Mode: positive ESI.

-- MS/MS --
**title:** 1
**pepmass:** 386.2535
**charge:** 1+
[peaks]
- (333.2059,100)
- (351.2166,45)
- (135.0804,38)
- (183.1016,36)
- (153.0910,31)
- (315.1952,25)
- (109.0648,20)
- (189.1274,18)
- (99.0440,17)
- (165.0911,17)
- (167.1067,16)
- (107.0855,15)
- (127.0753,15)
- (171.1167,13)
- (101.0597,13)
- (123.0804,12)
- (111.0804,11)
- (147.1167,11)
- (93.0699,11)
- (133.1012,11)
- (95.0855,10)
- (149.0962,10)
Ion C20H36NO6+, likely [M+NH4]+ of C20H32O6; structure open. Observed at 7.2 min.
Peak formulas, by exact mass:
- 93.0699: C7H9+
- 95.0855: C7H11+
- 99.0440: C5H7O2+
- 101.0597: C5H9O2+
- 107.0855: C8H11+
- 109.0648: C7H9O+
- 111.0804: C7H11O+
- 127.0753: C7H11O2+
- 135.0804: C9H11O+
- 147.1167: C11H15+
- 149.0962: C10H13O+
- 153.0910: C9H13O2+
- 165.0911: C10H13O2+
- 167.1067: C10H15O2+
- 171.1167: C13H15+
- 183.1016: C10H15O3+
- 189.1274: C13H17O+ (loss of C7H19NO5)
- 315.1952: C20H27O3+ (loss of H9NO3)
- 333.2059: C20H29O4+ (loss of 2 H2O + NH3)
- 351.2166: C20H31O5+ (loss of H2O + NH3)

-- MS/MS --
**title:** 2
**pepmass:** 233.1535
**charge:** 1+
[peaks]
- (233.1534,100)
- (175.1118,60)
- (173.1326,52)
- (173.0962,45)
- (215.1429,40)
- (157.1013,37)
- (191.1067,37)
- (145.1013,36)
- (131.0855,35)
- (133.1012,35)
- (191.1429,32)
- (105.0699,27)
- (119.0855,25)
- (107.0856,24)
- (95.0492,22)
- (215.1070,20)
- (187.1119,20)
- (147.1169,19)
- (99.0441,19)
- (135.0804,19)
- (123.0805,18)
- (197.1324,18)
Ion formula C15H21O2+; adduct and structure open. Observed at 7.2 min.
Peak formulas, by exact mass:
- 95.0492: C6H7O+ (loss of C9H14O)
- 99.0441: C5H7O2+ (loss of C10H14)
- 105.0699: C8H9+ (loss of C7H12O2)
- 107.0856: C8H11+ (loss of C7H10O2)
- 119.0855: C9H11+ (loss of C6H10O2)
- 131.0855: C10H11+ (loss of C5H10O2)
- 135.0804: C9H11O+ (loss of C6H10O)
- 145.1013: C11H13+ (loss of C4H8O2)
- 147.1169: C11H15+ (loss of C4H6O2)
- 157.1013: C12H13+ (loss of C3H8O2)
- 173.0962: C12H13O+ (loss of C3H8O)
- 173.1326: C13H17+ (loss of C2H4O2)
- 175.1118: C12H15O+ (loss of C3H6O)
- 187.1119: C13H15O+ (loss of C2H6O)
- 191.1067: C12H15O2+ (loss of C3H6)
- 191.1429: C13H19O+ (loss of C2H2O)
- 197.1324: C15H17+ (loss of 2 H2O)
- 215.1429: C15H19O+ (loss of H2O)
- 233.1534: C15H21O2+ (precursor)

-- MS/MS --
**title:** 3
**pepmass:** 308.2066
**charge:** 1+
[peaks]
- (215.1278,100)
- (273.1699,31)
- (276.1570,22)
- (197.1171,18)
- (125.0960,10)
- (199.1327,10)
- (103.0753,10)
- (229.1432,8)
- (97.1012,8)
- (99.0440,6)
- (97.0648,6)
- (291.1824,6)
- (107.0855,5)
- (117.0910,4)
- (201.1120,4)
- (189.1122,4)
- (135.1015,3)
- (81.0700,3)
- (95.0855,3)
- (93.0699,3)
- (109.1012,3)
Ion C14H30NO6+, likely [M+NH4]+ of C14H26O6; structure open. Observed at 7.2 min.
Peak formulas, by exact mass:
- 97.0648: C6H9O+
- 97.1012: C7H13+
- 99.0440: C5H7O2+
- 103.0753: C5H11O2+
- 107.0855: C8H11+
- 117.0910: C6H13O2+ (loss of C8H17NO4)
- 125.0960: C8H13O+ (loss of C6H17NO5)
- 197.1171: C11H17O3+ (loss of C3H13NO3)
- 199.1327: C11H19O3+ (loss of C3H11NO3)
- 215.1278: C11H19O4+ (loss of C3H11NO2)
- 229.1432: C12H21O4+ (loss of C2H9NO2)
- 273.1699: C14H25O5+ (loss of H2O + NH3)

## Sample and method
Source given for the study: environmental samples
Instrument: Q Exactive
Study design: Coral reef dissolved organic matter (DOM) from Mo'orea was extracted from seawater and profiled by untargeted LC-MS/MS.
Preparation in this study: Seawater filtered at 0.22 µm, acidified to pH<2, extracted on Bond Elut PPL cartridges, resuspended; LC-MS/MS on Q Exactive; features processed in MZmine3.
Material: seawater DOM (PPL extract)
Method: Q Exactive LC-MS/MS, PPL extract
Setting: coral reef, Mo'orea
Project: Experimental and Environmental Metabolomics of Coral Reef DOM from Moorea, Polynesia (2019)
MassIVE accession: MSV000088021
